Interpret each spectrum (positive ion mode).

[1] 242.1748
data = {81.0704: (15, "C6H9+ loss of C7H15NO3"), 95.0860: (30, "C7H11+ loss of C6H13NO3"), 107.0858: (17, "C8H11+ loss of C5H13NO3"), 119.0857: (18, "C9H11+ loss of C4H13NO3"), 123.0806: (81, "C8H11O+ loss of C5H13NO2"), 133.1012: (16, "C10H13+ loss of C3H11NO3"), 137.1324: (23, "C10H17+ loss of C3H7NO3"), 147.1167: (20, "C11H15+ loss of C2H9NO3"), 161.1325: (100, "C12H17+ loss of CH7NO3"), 167.1064: (15, "C10H15O2+ loss of C3H9NO"), 171.1169: (22, "C13H15+ loss of H9NO3"), 179.1430: (80, "C12H19O+ loss of CH5NO2"), 189.1273: (55, "C13H17O+ loss of 2 H2O + NH3"), 207.1379: (51, "C13H19O2+ loss of H2O + NH3"), 217.9927: 31, 224.1644: (18, "C13H22NO2+ loss of H2O"), 225.1483: (32, "C13H21O3+ loss of NH3"), 242.1753: (96, "precursor")}
Which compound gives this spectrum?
The ion is C13H24NO3+. Confidence 0.99. tR 6.0 min.

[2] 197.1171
data = {93.0704: (10, "C7H9+ loss of C4H8O3"), 95.0860: (10, "C7H11+ loss of C4H6O3"), 105.0702: (20, "C8H9+ loss of C3H8O3"), 107.0858: (11, "C8H11+ loss of C3H6O3"), 109.0651: (7, "C7H9O+ loss of C4H8O2"), 109.1015: (11, "C8H13+ loss of C3H4O3"), 119.0857: (56, "C9H11+ loss of C2H6O3"), 123.0806: (21, "C8H11O+ loss of C3H6O2"), 133.1012: (12, "C10H13+ loss of CH2O2 + H2O"), 135.1168: (15, "C10H15+ loss of CH2O3"), 137.0961: (100, "C9H13O+ loss of C2H4O2"), 147.0803: (15, "C10H11O+ loss of CH6O2"), 151.1117: (11, "C10H15O+ loss of CH2O2"), 152.1433: 12, 161.0960: (10, "C11H13O+ loss of 2 H2O"), 165.0910: (64, "C10H13O2+ loss of CH4O"), 179.1066: (38, "C11H15O2+ loss of H2O"), 197.1171: (84, "precursor")}
Best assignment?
The ion is C11H17O3+. Confidence 1.00. tR 6.1 min.

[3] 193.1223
data = {81.0705: 4, 91.0547: (7, "C7H7+ loss of C5H10O2"), 93.0703: 4, 97.0652: 3, 105.0702: (15, "C8H9+ loss of C4H8O2"), 107.0858: 4, 107.9602: 4, 109.0651: 3, 119.0857: (16, "C9H11+ loss of C3H6O2"), 131.0856: (9, "C10H11+ loss of C2H6O2"), 133.1012: (10, "C10H13+ loss of C2H4O2"), 147.0804: 3, 147.1167: (98, "C11H15+ loss of CH2O2"), 149.0961: (14, "C10H13O+ loss of C2H4O"), 157.1011: (4, "C12H13+ loss of 2 H2O"), 165.1273: (21, "C11H17O+ loss of CO"), 175.1117: (23, "C12H15O+ loss of H2O"), 193.1223: (100, "precursor")}
Best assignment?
The ion is C12H17O2+. Possibly formed in the source. Confidence 1.00. tR 6.2 min.

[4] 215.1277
data = {67.0549: (4, "C5H7+ loss of C6H12O4"), 81.0704: (3, "C6H9+ loss of C5H10O4"), 91.0547: (8, "C7H7+ loss of C4H12O4"), 93.0703: (3, "C7H9+ loss of C4H10O4"), 105.0702: (4, "C8H9+ loss of C3H10O4"), 107.0859: (7, "C8H11+ loss of C3H8O4"), 109.1015: (14, "C8H13+ loss of C3H6O4"), 123.1169: (3, "C9H15+ loss of C2H4O4"), 133.1012: (57, "C10H13+ loss of CH6O4"), 141.0004: 2, 142.0040: 3, 143.0855: (3, "C11H11+ loss of H8O4"), 151.1117: (41, "C10H15O+ loss of CH2O2 + H2O"), 161.0961: (12, "C11H13O+ loss of 3 H2O"), 169.1223: (2, "C10H17O2+ loss of CH2O2"), 179.1066: (8, "C11H15O2+ loss of 2 H2O"), 197.1172: (6, "C11H17O3+ loss of H2O"), 215.1277: (100, "precursor")}
Best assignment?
The ion is C11H19O4+. Confidence 1.00. tR 5.7 min.

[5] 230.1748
data = {69.0706: 3, 81.0704: 3, 83.0861: (5, "C6H11+ loss of C6H13NO3"), 107.0859: 3, 114.0916: (23, "C6H12NO+ loss of C6H12O2"), 146.1175: (4, "C7H16NO2+ loss of C5H8O"), 149.1325: (14, "C11H17+ loss of CH7NO3"), 166.1590: (16, "C11H20N+ loss of CH2O2 + H2O"), 167.1430: (7, "C11H19O+ loss of CH5NO2"), 177.1274: (5, "C12H17O+ loss of 2 H2O + NH3"), 180.1100: 4, 184.1696: (6, "C11H22NO+ loss of CH2O2"), 194.1540: 4, 195.1380: (11, "C12H19O2+ loss of H2O + NH3"), 198.1488: (9, "C11H20NO2+ loss of CH4O"), 212.1644: (100, "C12H22NO2+ loss of H2O"), 213.1485: (5, "C12H21O3+ loss of NH3"), 216.1678: 7}
Best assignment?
C12H24NO3+; most likely C12H23NO3 as [M+H]+. No structure assigned. Likely class: Fatty Acyls. Confidence 0.96. tR 6.3 min.
Chance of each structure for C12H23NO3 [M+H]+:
  12-amino-12-oxododecanoic acid, NC(=O)CCCCCCCCCCC(=O)O (in silico): 21%
  something else: 79%

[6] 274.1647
data = {111.0444: (6, "C6H7O2+ loss of C7H17NO3"), 133.1012: 3, 151.1116: 4, 161.0961: (11, "C11H13O+ loss of C2H11NO4"), 179.1066: (48, "C11H15O2+ loss of C2H9NO3"), 189.0910: (20, "C12H13O2+ loss of CH11NO3"), 197.1175: (5, "C11H17O3+ loss of C2H7NO2"), 207.1016: (42, "C12H15O3+ loss of CH9NO2"), 225.1120: (100, "C12H17O4+ loss of CH7NO"), 239.1281: 3, 257.1386: (6, "C13H21O5+ loss of NH3")}
Best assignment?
The ion is C13H24NO5+. Confidence 1.00. tR 5.7 min.

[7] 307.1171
data = {55.0550: (4, "C4H7+"), 83.0497: 4, 201.1275: 3, 217.0495: (100, "C12H9O4+ loss of C4H10O2"), 218.0960: 7, 229.1223: 4, 243.1379: 4, 247.1331: 4, 261.1115: 4, 261.1483: 6, 289.1067: (61, "C16H17O5+ loss of H2O"), 289.1427: 9, 289.1793: 5, 307.1170: (51, "precursor")}
Identity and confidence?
C16H19O6+; most likely C16H18O6 as [M+H]+. No structure assigned. Confidence 0.88. tR 6.4 min.

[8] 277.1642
data = {67.0549: (8, "C5H7+"), 83.0861: (12, "C6H11+ loss of C7H14O6"), 97.1016: (58, "C7H13+ loss of C6H12O6"), 107.0859: (24, "C8H11+ loss of C5H14O6"), 125.0962: (100, "C8H13O+ loss of C5H12O5"), 135.0805: (21, "C9H11O+ loss of C4H14O5"), 153.0909: 17, 157.1222: (10, "C9H17O2+ loss of C4H8O4"), 171.1014: (11, "C9H15O3+ loss of C4H10O3"), 189.1120: (34, "C9H17O4+ loss of C4H8O2"), 203.1277: (88, "C10H19O4+ loss of C3H6O2"), 217.1223: 9, 227.1276: (34, "C12H19O4+ loss of CH6O2"), 231.1013: 10, 231.1377: 11, 245.1383: (12, "C12H21O5+ loss of CH4O"), 259.1325: 14, 259.1536: (77, "C13H23O5+ loss of H2O")}
What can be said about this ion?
C13H25O6+; most likely C13H24O6 as [M+H]+. No structure assigned. Confidence 0.99. tR 6.0 min.
Chance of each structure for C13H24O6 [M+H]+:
  9-O-(2,3-dihydroxypropyl) 1-O-methyl nonanedioate, COC(=O)CCCCCCCC(=O)OCC(O)CO (in silico): 7%
  something else: 93%

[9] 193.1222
data = {93.0703: (12, "C7H9+ loss of C5H8O2"), 105.0702: (20, "C8H9+ loss of C4H8O2"), 107.0858: (20, "C8H11+ loss of C4H6O2"), 107.9602: 15, 119.0857: (34, "C9H11+ loss of C3H6O2"), 133.1012: (69, "C10H13+ loss of C2H4O2"), 135.1168: (100, "C10H15+ loss of C2H2O2"), 137.0961: (11, "C9H13O+ loss of C3H4O"), 147.0804: (13, "C10H11O+ loss of C2H6O"), 147.1168: (34, "C11H15+ loss of CH2O2"), 149.0961: (13, "C10H13O+ loss of C2H4O"), 151.1117: (16, "C10H15O+ loss of C2H2O"), 152.0165: 13, 165.0909: (11, "C10H13O2+ loss of C2H4"), 165.1275: (12, "C11H17O+ loss of CO"), 175.1117: (34, "C12H15O+ loss of H2O"), 175.1481: 65, 193.1223: (75, "precursor")}
What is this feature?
The ion is C12H17O2+. Confidence 1.00. tR 5.8 min.

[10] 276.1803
data = {85.0653: (19, "C5H9O+ loss of C8H17NO4"), 111.0443: (34, "C6H7O2+ loss of C7H19NO3"), 121.1014: (13, "C9H13+ loss of C4H13NO5"), 125.0598: (32, "C7H9O2+ loss of C6H17NO3"), 135.1168: (15, "C10H15+ loss of C3H11NO5"), 145.1012: (14, "C11H13+ loss of C2H13NO5"), 163.1116: (100, "C11H15O+ loss of C2H11NO4"), 176.1433: (14, "C12H18N+ loss of CH8O5"), 181.1223: (29, "C11H17O2+ loss of C2H9NO3"), 191.1066: (23, "C12H15O2+ loss of CH11NO3"), 195.1379: (92, "C12H19O2+ loss of CH7NO3"), 209.1171: (85, "C12H17O3+ loss of CH9NO2"), 216.9292: 33, 223.1327: (19, "C13H19O3+ loss of 2 H2O + NH3"), 227.1278: (22, "C12H19O4+ loss of CH7NO"), 241.1432: (64, "C13H21O4+ loss of H2O + NH3"), 244.0964: 10, 259.1543: (14, "C13H23O5+ loss of NH3")}
What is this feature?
The ion is C13H26NO5+. Confidence 1.00. tR 6.4 min.

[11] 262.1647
data = {95.0860: (7, "C7H11+ loss of C5H13NO5"), 107.0859: (6, "C8H11+ loss of C4H13NO5"), 121.1013: (8, "C9H13+ loss of C3H11NO5"), 131.0857: (10, "C10H11+ loss of C2H13NO5"), 139.1116: (4, "C9H15O+ loss of C3H9NO4"), 149.0961: (27, "C10H13O+ loss of C2H11NO4"), 167.1066: (100, "C10H15O2+ loss of C2H9NO3"), 177.0912: (8, "C11H13O2+ loss of CH11NO3"), 181.1221: (29, "C11H17O2+ loss of CH7NO3"), 195.1016: (73, "C11H15O3+ loss of CH9NO2"), 209.1171: (21, "C12H17O3+ loss of 2 H2O + NH3"), 213.1120: (64, "C11H17O4+ loss of CH7NO"), 216.1012: 18, 220.9249: 10, 221.1164: 4, 227.1275: (26, "C12H19O4+ loss of H2O + NH3"), 244.0960: 15, 245.1382: (8, "C12H21O5+ loss of NH3")}
What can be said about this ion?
C12H24NO5+; most likely C12H20O5 as [M+NH4]+. No structure assigned. Confidence 0.98. tR 6.0 min.

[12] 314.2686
data = {109.1015: (5, "C8H13+"), 142.1590: (32, "C9H20N+ loss of C9H16O3"), 154.1226: (31, "C9H16NO+ loss of C9H20O2"), 172.1331: (100, "C9H18NO2+ loss of C9H18O"), 314.2679: (14, "precursor")}
Best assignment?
The ion is C18H36NO3+. Confidence 0.99. tR 6.1 min.

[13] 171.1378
data = {61.0291: (9, "C2H5O2+ loss of C8H14"), 67.0549: (10, "C5H7+ loss of C5H12O2"), 69.0705: (17, "C5H9+ loss of C5H10O2"), 71.0498: (39, "C4H7O+ loss of C6H12O"), 72.0450: 9, 81.0704: (14, "C6H9+ loss of C4H10O2"), 83.0861: (16, "C6H11+ loss of C4H8O2"), 89.0714: 18, 93.0703: (19, "C7H9+ loss of C3H10O2"), 95.0860: (100, "C7H11+ loss of C3H8O2"), 97.0652: (9, "C6H9O+ loss of C4H10O"), 107.0858: (20, "C8H11+ loss of C2H8O2"), 109.1015: (32, "C8H13+ loss of C2H6O2"), 111.1171: (12, "C8H15+ loss of C2H4O2"), 135.1168: (30, "C10H15+ loss of 2 H2O"), 148.0184: 18, 153.1273: (50, "C10H17O+ loss of H2O"), 171.1378: (41, "precursor")}
What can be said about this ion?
C10H19O2+; most likely C10H18O2 as [M+H]+. No structure assigned. Confidence 0.96. tR 6.1 min.

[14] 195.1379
data = {85.0653: (9, "C5H9O+ loss of C7H10O"), 93.0703: (8, "C7H9+ loss of C5H10O2"), 95.0859: 3, 107.0858: (11, "C8H11+ loss of C4H8O2"), 109.1015: (8, "C8H13+ loss of C4H6O2"), 111.0807: (13, "C7H11O+ loss of C5H8O"), 119.0857: (15, "C9H11+ loss of C3H8O2"), 121.1013: (67, "C9H13+ loss of C3H6O2"), 135.0805: (5, "C9H11O+ loss of C3H8O"), 135.1168: (17, "C10H15+ loss of C2H4O2"), 137.0960: (100, "C9H13O+ loss of C3H6O"), 138.0661: 3, 149.0961: 3, 149.1324: (23, "C11H17+ loss of CH2O2"), 153.1273: (6, "C10H17O+ loss of C2H2O"), 159.1168: (8, "C12H15+ loss of 2 H2O"), 177.1273: (39, "C12H17O+ loss of H2O"), 195.1378: (73, "precursor")}
Annotation?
The ion is C12H19O2+. Confidence 1.00. May be an in-source fragment of scan 10. tR 6.4 min.

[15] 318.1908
data = {91.0547: (19, "C7H7+"), 167.0702: (14, "C9H11O3+ loss of C6H17NO3"), 191.1063: (25, "C12H15O2+ loss of C3H13NO4"), 205.1224: (22, "C13H17O2+ loss of C2H11NO4"), 209.1174: (14, "C12H17O3+ loss of C3H11NO3"), 220.9164: 16, 220.9335: 14, 223.1321: 25, 226.1800: (30, "C13H24NO2+ loss of C2H4O4"), 226.2161: 16, 233.1170: (35, "C14H17O3+ loss of CH11NO3"), 241.1429: (10, "C13H21O4+ loss of C2H7NO2"), 251.1278: (54, "C14H19O4+ loss of CH9NO2"), 265.1434: (100, "C15H21O4+ loss of 2 H2O + NH3"), 277.1046: 13, 283.1537: (24, "C15H23O5+ loss of H2O + NH3"), 300.1613: 11, 303.0447: 10}
Annotation?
The ion is C15H28NO6+. Confidence 1.00. tR 6.3 min.

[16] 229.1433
data = {91.0547: (5, "C7H7+ loss of C5H14O4"), 93.0703: (11, "C7H9+ loss of C5H12O4"), 95.0495: (8, "C6H7O+ loss of C6H14O3"), 99.0444: (11, "C5H7O2+ loss of C7H14O2"), 105.0702: (5, "C8H9+ loss of C4H12O4"), 107.0858: (6, "C8H11+ loss of C4H10O4"), 119.0857: (6, "C9H11+ loss of C3H10O4"), 133.1012: (25, "C10H13+ loss of C2H8O4"), 137.0960: (4, "C9H13O+ loss of C3H8O3"), 147.1167: (42, "C11H15+ loss of CH6O4"), 151.1116: (34, "C10H15O+ loss of C2H6O3"), 165.1273: (34, "C11H17O+ loss of CH2O2 + H2O"), 175.1116: (10, "C12H15O+ loss of 3 H2O"), 179.1065: (40, "C11H15O2+ loss of CH6O2"), 193.1222: (100, "C12H17O2+ loss of 2 H2O"), 197.1171: (5, "C11H17O3+ loss of CH4O"), 211.1327: (31, "C12H19O3+ loss of H2O"), 229.1432: (40, "precursor")}
What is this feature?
The ion is C12H21O4+. Confidence 1.00. tR 6.2 min.

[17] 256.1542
data = {85.0289: (11, "C4H5O2+ loss of C9H17NO2"), 95.0860: (7, "C7H11+ loss of C6H11NO4"), 97.0652: (9, "C6H9O+ loss of C7H13NO3"), 107.0858: (6, "C8H11+ loss of C5H11NO4"), 125.0962: (28, "C8H13O+ loss of C5H9NO3"), 137.0960: (22, "C9H13O+ loss of C4H9NO3"), 139.0754: (8, "C8H11O2+ loss of C5H11NO2"), 155.1067: (8, "C9H15O2+ loss of C4H7NO2"), 161.0965: (6, "C11H13O+ loss of C2H9NO3"), 163.0749: (8, "C10H11O2+ loss of C3H11NO2"), 179.1064: (16, "C11H15O2+ loss of C2H7NO2"), 193.1220: (7, "C12H17O2+ loss of CH5NO2"), 196.1330: (7, "C11H18NO2+ loss of C2H4O2"), 197.1172: (14, "C11H17O3+ loss of C2H5NO"), 220.9239: 7, 221.1171: (39, "C13H17O3+ loss of H2O + NH3"), 239.1276: (100, "C13H19O4+ loss of NH3"), 256.1545: (9, "precursor")}
What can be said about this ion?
The ion is C13H22NO4+. Confidence 1.00. tR 5.8 min.

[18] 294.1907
data = {97.1016: (14, "C7H13+ loss of C6H15NO6"), 107.0858: (14, "C8H11+ loss of C5H17NO6"), 125.0962: (38, "C8H13O+ loss of C5H15NO5"), 153.0912: (13, "C9H13O2+ loss of C4H15NO4"), 189.1123: (16, "C9H17O4+ loss of C4H11NO2"), 203.1277: (60, "C10H19O4+ loss of C3H9NO2"), 219.1848: 13, 219.1981: 32, 227.1274: (24, "C12H19O4+ loss of CH9NO2"), 234.1126: 15, 248.1281: 16, 253.1052: 16, 259.1538: (100, "C13H23O5+ loss of H2O + NH3"), 262.1077: 19, 276.1229: 17, 276.1599: 19, 276.2322: 27, 277.1435: 16}
Best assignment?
C13H28NO6+; most likely C13H24O6 as [M+NH4]+. No structure assigned. Confidence 0.98. tR 6.1 min.

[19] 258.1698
data = {111.0807: (59, "C7H11O+ loss of C6H13NO3"), 113.0600: (100, "C6H9O2+ loss of C7H15NO2"), 121.1015: 4, 177.1274: (10, "C12H17O+ loss of CH7NO3"), 195.1379: (19, "C12H19O2+ loss of CH5NO2"), 205.1223: (13, "C13H17O2+ loss of 2 H2O + NH3"), 220.0127: 6, 223.1327: (57, "C13H19O3+ loss of H2O + NH3"), 241.1432: (55, "C13H21O4+ loss of NH3"), 258.1703: (17, "precursor")}
Best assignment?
The ion is C13H24NO4+. Likely class: Lactones. Confidence 1.00. tR 6.1 min.

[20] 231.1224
data = {97.0653: (4, "C6H9O+ loss of C5H10O4"), 109.1014: (4, "C8H13+ loss of C3H6O5"), 125.0599: (8, "C7H9O2+ loss of C4H10O3"), 139.0753: (29, "C8H11O2+ loss of C3H8O3"), 157.1013: 5, 167.0703: (100, "C9H11O3+ loss of C2H8O2"), 171.1168: 5, 185.0808: (5, "C9H13O4+ loss of C2H6O"), 185.1324: 6, 189.1274: 11, 199.0965: (8, "C10H15O4+ loss of CH4O"), 203.1067: 4, 213.1273: 4, 216.1792: 10}
Which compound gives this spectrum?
C11H19O5+; most likely C11H18O5 as [M+H]+. No structure assigned. Confidence 0.93. tR 5.8 min.

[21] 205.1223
data = {105.0702: (5, "C8H9+ loss of C5H8O2"), 119.0857: (7, "C9H11+ loss of C4H6O2"), 121.0649: (6, "C8H9O+ loss of C5H8O"), 131.0856: (10, "C10H11+ loss of C3H6O2"), 133.1012: (5, "C10H13+ loss of C3H4O2"), 135.0805: (5, "C9H11O+ loss of C4H6O"), 135.1168: (6, "C10H15+ loss of C3H2O2"), 145.1012: (16, "C11H13+ loss of C2H4O2"), 159.0805: (8, "C11H11O+ loss of C2H6O"), 159.1168: (30, "C12H15+ loss of CH2O2"), 161.0961: (8, "C11H13O+ loss of C2H4O"), 163.0752: (5, "C10H11O2+ loss of C3H6"), 163.1117: (10, "C11H15O+ loss of C2H2O"), 177.0909: (8, "C11H13O2+ loss of C2H4"), 177.1273: (14, "C12H17O+ loss of CO"), 187.0751: 5, 187.1117: (15, "C13H15O+ loss of H2O"), 205.1223: (100, "precursor")}
Annotation?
The ion is C13H17O2+. Confidence 1.00. tR 6.1 min.

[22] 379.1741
data = {255.1377: (17, "C17H19O2+ loss of C3H8O5"), 259.1328: (14, "C16H19O3+ loss of C4H8O4"), 269.1537: (14, "C18H21O2+ loss of C2H6O5"), 273.1482: (14, "C17H21O3+ loss of C3H6O4"), 283.1321: 14, 287.1275: (13, "C17H19O4+ loss of C3H8O3"), 287.1632: 15, 297.1483: (15, "C19H21O3+ loss of CH6O4"), 301.1432: (17, "C18H21O4+ loss of C2H6O3"), 315.1584: 39, 319.1527: 14, 333.1335: (17, "C18H21O6+ loss of C2H6O"), 333.1690: 27, 343.1539: (20, "C20H23O5+ loss of 2 H2O"), 361.1268: 19, 361.1641: (48, "C20H25O6+ loss of H2O"), 361.2014: 13, 379.1737: (100, "precursor")}
Annotation?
C20H27O7+; most likely C20H26O7 as [M+H]+. No structure assigned. Confidence 0.93. tR 6.3 min.

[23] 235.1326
data = {93.0703: (11, "C7H9+ loss of C7H10O3"), 95.0860: (11, "C7H11+ loss of C7H8O3"), 119.0856: (9, "C9H11+ loss of C5H8O3"), 133.1011: (13, "C10H13+ loss of C4H6O3"), 147.0804: (9, "C10H11O+ loss of C4H8O2"), 147.1167: (14, "C11H15+ loss of C3H4O3"), 151.0754: (12, "C9H11O2+ loss of C5H8O"), 161.0960: (11, "C11H13O+ loss of C3H6O2"), 171.1167: (11, "C13H15+ loss of CH2O2 + H2O"), 175.0752: (21, "C11H11O2+ loss of C3H8O"), 175.1117: (19, "C12H15O+ loss of C2H4O2"), 189.0907: (12, "C12H13O2+ loss of C2H6O"), 189.1273: (23, "C13H17O+ loss of CH2O2"), 207.1379: (17, "C13H19O2+ loss of CO"), 217.0857: 12, 217.1225: (32, "C14H17O2+ loss of H2O"), 217.1952: 13, 235.1325: (100, "precursor")}
Annotation?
The ion is C14H19O3+. Confidence 1.00. tR 6.1 min.

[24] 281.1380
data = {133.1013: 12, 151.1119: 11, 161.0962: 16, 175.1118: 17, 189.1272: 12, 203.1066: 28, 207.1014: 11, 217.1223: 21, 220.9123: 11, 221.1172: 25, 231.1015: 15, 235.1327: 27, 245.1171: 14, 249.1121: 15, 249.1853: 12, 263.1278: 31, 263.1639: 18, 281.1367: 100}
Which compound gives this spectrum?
Unknown. tR 6.5 min.

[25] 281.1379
data = {83.0497: (13, "C5H7O+ loss of C10H14O4"), 133.1013: (13, "C10H13+ loss of C5H8O5"), 137.0961: (17, "C9H13O+ loss of C6H8O4"), 161.0959: (16, "C11H13O+ loss of C4H8O4"), 175.1118: (17, "C12H15O+ loss of C3H6O4"), 189.0910: (15, "C12H13O2+ loss of C3H8O3"), 189.1272: (14, "C13H17O+ loss of C2H4O4"), 203.1066: (33, "C13H15O2+ loss of C2H6O3"), 207.1016: (13, "C12H15O3+ loss of C3H6O2"), 217.1223: (30, "C14H17O2+ loss of CH2O2 + H2O"), 221.1172: (47, "C13H17O3+ loss of C2H4O2"), 231.1018: (16, "C14H15O3+ loss of CH6O2"), 235.1328: (35, "C14H19O3+ loss of CH2O2"), 245.1171: (18, "C15H17O3+ loss of 2 H2O"), 249.1119: (43, "C14H17O4+ loss of CH4O"), 263.1277: (46, "C15H19O4+ loss of H2O"), 263.1632: 21, 281.1375: (100, "precursor")}
What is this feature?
The ion is C15H21O5+. Confidence 1.00. tR 6.2 min.

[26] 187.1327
data = {59.0499: (10, "C3H7O+ loss of C7H12O2"), 67.0549: (10, "C5H7+ loss of C5H12O3"), 71.0498: (7, "C4H7O+ loss of C6H12O2"), 81.0705: (36, "C6H9+ loss of C4H10O3"), 83.0861: (24, "C6H11+ loss of C4H8O3"), 85.0653: (7, "C5H9O+ loss of C5H10O2"), 93.0704: (15, "C7H9+ loss of C3H10O3"), 109.1015: (9, "C8H13+ loss of C2H6O3"), 111.0808: (8, "C7H11O+ loss of C3H8O2"), 123.1170: (100, "C9H15+ loss of CH2O2 + H2O"), 127.0755: (8, "C7H11O2+ loss of C3H8O"), 133.1012: (33, "C10H13+ loss of 3 H2O"), 137.0597: 8, 151.1116: (9, "C10H15O+ loss of 2 H2O"), 159.1168: 8, 163.9402: 7, 169.1223: (7, "C10H17O2+ loss of H2O"), 187.1328: (42, "precursor")}
Annotation?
C10H19O3+; most likely C10H18O3 as [M+H]+. No structure assigned. Confidence 0.93. tR 6.1 min.

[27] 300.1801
data = {107.0858: (4, "C8H11+ loss of C7H15NO5"), 113.0600: (5, "C6H9O2+ loss of C9H17NO3"), 125.0962: 4, 153.0909: 3, 181.0858: (12, "C10H13O3+ loss of C5H13NO2"), 181.1222: (6, "C11H17O2+ loss of C4H9NO3"), 205.1222: 3, 207.1014: (5, "C12H15O3+ loss of C3H11NO2"), 223.1327: (24, "C13H19O3+ loss of C2H7NO2"), 225.1119: (20, "C12H17O4+ loss of C3H9NO"), 247.1329: 3, 265.1432: (29, "C15H21O4+ loss of H2O + NH3"), 283.1536: (100, "C15H23O5+ loss of NH3"), 300.1801: (6, "precursor")}
What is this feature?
C15H26NO5+; most likely C15H22O5 as [M+NH4]+. No structure assigned. Confidence 0.98. tR 6.3 min.

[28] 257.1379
data = {101.0601: (55, "C5H9O2+ loss of C8H12O3"), 113.0600: (23, "C6H9O2+ loss of C7H12O3"), 119.0858: (21, "C9H11+ loss of C4H10O5"), 129.0547: (65, "C6H9O3+ loss of C7H12O2"), 137.0597: (18, "C8H9O2+ loss of C5H12O3"), 137.0960: (19, "C9H13O+ loss of C4H8O4"), 161.0961: (69, "C11H13O+ loss of C2H8O4"), 165.0910: (32, "C10H13O2+ loss of C3H8O3"), 179.1066: (67, "C11H15O2+ loss of C2H6O3"), 189.0909: (28, "C12H13O2+ loss of CH8O3"), 197.1174: (35, "C11H17O3+ loss of C2H4O2"), 207.1015: (100, "C12H15O3+ loss of CH6O2"), 211.1118: 20, 221.1169: (23, "C13H17O3+ loss of 2 H2O"), 225.1120: (33, "C12H17O4+ loss of CH4O"), 239.1279: (37, "C13H19O4+ loss of H2O"), 243.1225: (48, "C12H19O5+ loss of CH2"), 257.1384: (34, "precursor")}
Best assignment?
The ion is C13H21O5+. Confidence 0.99. tR 6.0 min.

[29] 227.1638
data = {71.0498: (7, "C4H7O+ loss of C9H16O2"), 83.0497: 4, 85.0653: (5, "C5H9O+ loss of C8H14O2"), 93.0703: (5, "C7H9+ loss of C6H14O3"), 107.0859: (8, "C8H11+ loss of C5H12O3"), 109.1014: (100, "C8H13+ loss of C5H10O3"), 121.1013: (12, "C9H13+ loss of C4H10O3"), 127.1118: (26, "C8H15O+ loss of C5H8O2"), 133.1012: (17, "C10H13+ loss of C3H10O3"), 135.0804: 4, 147.1167: 4, 149.1324: (24, "C11H17+ loss of C2H6O3"), 151.1117: (5, "C10H15O+ loss of C3H8O2"), 167.1066: 4, 173.1324: (10, "C13H17+ loss of 3 H2O"), 191.1429: (20, "C13H19O+ loss of 2 H2O"), 209.1535: (12, "C13H21O2+ loss of H2O")}
Best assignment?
C13H23O3+; most likely C13H22O3 as [M+H]+. No structure assigned. Confidence 0.92. tR 6.3 min.

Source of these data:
Organism listed for the study: Synechococcus and Environmental
MS platform: Q-Exactive HF
Preparation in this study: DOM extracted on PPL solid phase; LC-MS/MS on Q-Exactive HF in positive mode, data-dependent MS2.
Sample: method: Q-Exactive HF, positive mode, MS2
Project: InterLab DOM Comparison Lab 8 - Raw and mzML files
Keywords: InterLab DOM Samples
Accession: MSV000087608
